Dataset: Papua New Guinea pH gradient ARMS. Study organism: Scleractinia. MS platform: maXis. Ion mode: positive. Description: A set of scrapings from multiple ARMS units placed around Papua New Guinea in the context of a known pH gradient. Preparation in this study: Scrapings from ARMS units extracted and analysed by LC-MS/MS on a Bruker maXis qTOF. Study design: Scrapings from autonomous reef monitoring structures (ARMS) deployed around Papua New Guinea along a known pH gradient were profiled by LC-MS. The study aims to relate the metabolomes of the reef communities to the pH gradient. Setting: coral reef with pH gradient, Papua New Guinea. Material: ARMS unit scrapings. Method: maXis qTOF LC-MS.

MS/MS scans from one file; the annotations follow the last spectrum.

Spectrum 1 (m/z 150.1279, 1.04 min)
- MZ=108.9874|INT=12
- MZ=119.0710|INT=16
- MZ=120.0786|INT=17 = C8H10N+ loss of C2H6
- MZ=121.0838|INT=19
- MZ=134.0948|INT=86 = C9H12N+ loss of CH4
- MZ=135.1028|INT=100
- MZ=135.1414|INT=11
- MZ=136.1056|INT=5
- MZ=150.1307|INT=15
Spectrum 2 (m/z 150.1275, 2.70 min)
- MZ=94.0682|INT=16
- MZ=95.0707|INT=12
- MZ=104.0479|INT=12
- MZ=108.0813|INT=10 = C7H10N+ loss of C3H6
- MZ=120.0834|INT=12
- MZ=134.0943|INT=35 = C9H12N+ loss of CH4
- MZ=134.9408|INT=13
- MZ=135.1027|INT=100
- MZ=137.1081|INT=12
- MZ=150.1266|INT=18 = C10H16N+ precursor
Spectrum 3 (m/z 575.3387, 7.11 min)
- MZ=135.1163|INT=21 = C10H15+
- MZ=199.1512|INT=3
- MZ=217.1577|INT=100
- MZ=218.1612|INT=15
- MZ=239.1395|INT=4
- MZ=297.2400|INT=4
- MZ=299.1609|INT=57
- MZ=300.1631|INT=10

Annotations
1 (150.1279): Ion formula C10H16N+; adduct and structure open. Likely class: Pyridines and derivatives. Estimated probability 1.00.
2 (150.1275): Ion formula C10H16N+; adduct and structure open. Estimated probability 1.00.
3 (575.3387): Ion formula C34H48NaO6+; adduct and structure open.
